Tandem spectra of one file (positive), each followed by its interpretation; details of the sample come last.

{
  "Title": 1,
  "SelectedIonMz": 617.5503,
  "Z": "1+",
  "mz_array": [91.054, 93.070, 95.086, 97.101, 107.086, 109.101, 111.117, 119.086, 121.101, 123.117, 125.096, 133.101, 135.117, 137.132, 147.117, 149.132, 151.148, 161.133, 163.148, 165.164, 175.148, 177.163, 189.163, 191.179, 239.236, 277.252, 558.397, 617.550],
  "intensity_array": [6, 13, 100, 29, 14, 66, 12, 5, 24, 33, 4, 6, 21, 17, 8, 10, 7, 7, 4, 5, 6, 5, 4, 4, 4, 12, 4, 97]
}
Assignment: The ion is C40H73O4+. Likely class: Glycerolipids. It comes off at 2953 s.
Assigned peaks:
617.550: C40H73O4+ (precursor)
277.252: C19H33O+
239.236: C16H31O+
191.179: C14H23+
177.163: C13H21+
175.148: C13H19+
165.164: C12H21+
163.148: C12H19+
161.133: C12H17+
151.148: C11H19+
149.132: C11H17+
147.117: C11H15+
137.132: C10H17+
135.117: C10H15+
133.101: C10H13+
123.117: C9H15+
121.101: C9H13+
119.086: C9H11+
111.117: C8H15+
109.101: C8H13+
107.086: C8H11+
97.101: C7H13+
95.086: C7H11+
93.070: C7H9+
91.054: C7H7+

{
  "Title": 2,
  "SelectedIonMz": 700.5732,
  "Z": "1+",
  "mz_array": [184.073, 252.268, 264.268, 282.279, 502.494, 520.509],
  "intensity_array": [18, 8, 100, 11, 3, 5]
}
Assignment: hexosylceramide; HexCer 18:1;O2/16:0; C40H77NO8; [M+H]+. Double-bond positions are not determined. It comes off at 2997 s.
Assigned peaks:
520.509: C34H66NO2+
282.279: C18H36NO+
264.268: C18H34N+
252.268: C17H34N+

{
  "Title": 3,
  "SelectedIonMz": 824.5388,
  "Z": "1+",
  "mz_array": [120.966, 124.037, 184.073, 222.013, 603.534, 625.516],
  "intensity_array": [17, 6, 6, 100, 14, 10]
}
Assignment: Likely formula C43H80NO10P ([M+Na]+, ion C43H80NNaO10P+). Likely class: Glycerophospholipids. It comes off at 2949 s.
Ranked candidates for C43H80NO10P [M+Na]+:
CCCCCCCCC=CCCCCCCCC(=O)OCC(COP(=O)(O)OCC(N)C(=O)OC)OC(=O)CCCCCCCC=CCCCCCCCC 0.25
CCCCCCCCC=CCCCCCCCC(=O)OCC(COP(=O)(O)OCCNCC(=O)O)OC(=O)CCCCCCCC=CCCCCCCCC (in silico) 0.05
something else 0.70
Assigned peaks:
222.013: C4H10NNaO6P+
124.037: C4H7NNaO2+

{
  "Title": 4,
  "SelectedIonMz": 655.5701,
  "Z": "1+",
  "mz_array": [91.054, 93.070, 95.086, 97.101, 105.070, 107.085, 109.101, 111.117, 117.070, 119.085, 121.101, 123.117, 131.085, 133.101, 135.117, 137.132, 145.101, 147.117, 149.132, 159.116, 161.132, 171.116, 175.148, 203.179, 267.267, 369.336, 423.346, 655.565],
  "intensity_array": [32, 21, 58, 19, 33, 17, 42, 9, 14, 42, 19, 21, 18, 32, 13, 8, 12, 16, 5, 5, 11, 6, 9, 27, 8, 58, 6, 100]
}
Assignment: Likely formula C43H76O5 ([M+H-H2O]+, ion C43H75O4+). Likely class: Glycerolipids. It comes off at 3084 s.
Assigned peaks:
655.565: C43H75O4+ (precursor)
423.346: C26H47O4+
369.336: C23H45O3+
267.267: C18H35O+
203.179: C15H23+
175.148: C13H19+
171.116: C13H15+
161.132: C12H17+
159.116: C12H15+
149.132: C11H17+
147.117: C11H15+
145.101: C11H13+
137.132: C10H17+
135.117: C10H15+
133.101: C10H13+
131.085: C10H11+
123.117: C9H15+
121.101: C9H13+
119.085: C9H11+
117.070: C9H9+
111.117: C8H15+
109.101: C8H13+
107.085: C8H11+
105.070: C8H9+
97.101: C7H13+
95.086: C7H11+
93.070: C7H9+
91.054: C7H7+

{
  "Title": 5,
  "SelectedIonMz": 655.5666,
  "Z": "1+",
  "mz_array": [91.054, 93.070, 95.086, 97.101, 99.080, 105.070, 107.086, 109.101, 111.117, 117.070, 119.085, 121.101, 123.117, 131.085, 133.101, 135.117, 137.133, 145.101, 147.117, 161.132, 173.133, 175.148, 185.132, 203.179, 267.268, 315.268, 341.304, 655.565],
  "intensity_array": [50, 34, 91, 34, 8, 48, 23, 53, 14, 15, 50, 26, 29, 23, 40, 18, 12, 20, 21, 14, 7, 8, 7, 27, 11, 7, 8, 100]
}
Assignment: Likely formula C43H76O5 ([M+H-H2O]+, ion C43H75O4+). Likely class: Glycerolipids. It comes off at 2993 s.
Assigned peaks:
655.565: C43H75O4+ (precursor)
341.304: C21H41O3+
315.268: C22H35O+
267.268: C18H35O+
203.179: C15H23+
185.132: C14H17+
175.148: C13H19+
173.133: C13H17+
161.132: C12H17+
147.117: C11H15+
145.101: C11H13+
137.133: C10H17+
135.117: C10H15+
133.101: C10H13+
131.085: C10H11+
123.117: C9H15+
121.101: C9H13+
119.085: C9H11+
117.070: C9H9+
111.117: C8H15+
109.101: C8H13+
107.086: C8H11+
105.070: C8H9+
99.080: C6H11O+
97.101: C7H13+
95.086: C7H11+
93.070: C7H9+
91.054: C7H7+

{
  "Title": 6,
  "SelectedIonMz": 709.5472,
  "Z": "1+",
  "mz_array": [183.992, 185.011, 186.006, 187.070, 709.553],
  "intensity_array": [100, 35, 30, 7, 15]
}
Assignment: Not annotated. It comes off at 2955 s.

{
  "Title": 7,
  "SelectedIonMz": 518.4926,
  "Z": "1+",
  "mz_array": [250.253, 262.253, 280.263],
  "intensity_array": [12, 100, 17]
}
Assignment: The ion is C34H64NO2+. It comes off at 3063 s.
Assigned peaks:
280.263: C18H34NO+
262.253: C18H32N+
250.253: C17H32N+

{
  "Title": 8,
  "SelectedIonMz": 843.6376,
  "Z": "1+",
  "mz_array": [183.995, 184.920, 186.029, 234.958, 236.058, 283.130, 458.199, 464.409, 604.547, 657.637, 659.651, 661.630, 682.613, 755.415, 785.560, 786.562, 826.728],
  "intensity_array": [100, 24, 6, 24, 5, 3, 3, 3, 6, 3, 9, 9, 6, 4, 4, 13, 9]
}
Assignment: Not annotated. It comes off at 3112 s.

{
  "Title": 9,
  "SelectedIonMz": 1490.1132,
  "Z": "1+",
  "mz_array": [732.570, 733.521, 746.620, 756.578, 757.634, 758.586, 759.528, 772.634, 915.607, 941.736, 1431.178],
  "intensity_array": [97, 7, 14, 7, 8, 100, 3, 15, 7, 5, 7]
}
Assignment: Unassigned. It comes off at 3026 s.

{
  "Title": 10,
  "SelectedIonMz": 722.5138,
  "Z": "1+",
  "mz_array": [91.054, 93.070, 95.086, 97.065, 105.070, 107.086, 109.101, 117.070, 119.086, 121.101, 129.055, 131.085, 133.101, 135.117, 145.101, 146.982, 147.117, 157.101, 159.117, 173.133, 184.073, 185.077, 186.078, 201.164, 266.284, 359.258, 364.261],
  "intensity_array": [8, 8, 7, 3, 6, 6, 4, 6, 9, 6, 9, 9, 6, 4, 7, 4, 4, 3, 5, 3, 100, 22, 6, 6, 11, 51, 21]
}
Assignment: The ion is C41H73NO7P+. It comes off at 3069 s.
Assigned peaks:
364.261: C18H39NO4P+
359.258: C23H35O3+
266.284: C18H36N+
201.164: C15H21+
184.073: C5H15NO4P+
159.117: C12H15+
147.117: C11H15+
145.101: C11H13+
133.101: C10H13+
131.085: C10H11+
129.055: C6H9O3+
121.101: C9H13+
119.086: C9H11+
117.070: C9H9+
107.086: C8H11+
105.070: C8H9+
95.086: C7H11+
93.070: C7H9+
91.054: C7H7+

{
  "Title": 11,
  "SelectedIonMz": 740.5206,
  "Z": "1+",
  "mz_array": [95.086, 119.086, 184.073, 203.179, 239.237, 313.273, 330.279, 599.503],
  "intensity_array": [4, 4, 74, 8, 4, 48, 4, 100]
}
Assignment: The ion is C41H75NO8P+. Likely class: Glycerophospholipids. It comes off at 3093 s.
Assigned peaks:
599.503: C39H67O4+
313.273: C19H37O3+
239.237: C16H31O+
203.179: C15H23+
184.073: C5H15NO4P+
95.086: C7H11+

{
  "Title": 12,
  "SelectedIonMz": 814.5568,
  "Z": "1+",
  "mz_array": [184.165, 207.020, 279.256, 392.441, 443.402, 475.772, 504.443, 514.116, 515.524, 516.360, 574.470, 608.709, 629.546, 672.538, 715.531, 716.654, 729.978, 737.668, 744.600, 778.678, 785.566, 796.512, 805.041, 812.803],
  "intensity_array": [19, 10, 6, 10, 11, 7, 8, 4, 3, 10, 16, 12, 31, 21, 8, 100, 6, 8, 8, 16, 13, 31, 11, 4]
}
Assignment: Fragments are those of a phosphatidylserine. Mass fits PS 38:3, C44H80NO10P, as [M+H]+. Only the total of carbons and double bonds is known. It comes off at 2953 s.
Assigned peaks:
574.470: C32H64NO7+
504.443: C32H58NO3+
207.020: C10H8O3P+

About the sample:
Sample origin: Homo sapiens
Mass spectrometer: LTQ Orbitrap Velos
Preparation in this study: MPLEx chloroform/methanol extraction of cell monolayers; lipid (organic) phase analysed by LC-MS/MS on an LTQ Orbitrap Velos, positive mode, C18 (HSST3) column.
Sample: extract: MPLEx chloroform/methanol, organic phase (lipids); material: cultured lung cells, lipid extract; time: 36 h; strain: Calu-3; method: lipidomics LC-MS/MS, positive mode, C18 column, LTQ Orbitrap Velos; treatment: mock infection
Data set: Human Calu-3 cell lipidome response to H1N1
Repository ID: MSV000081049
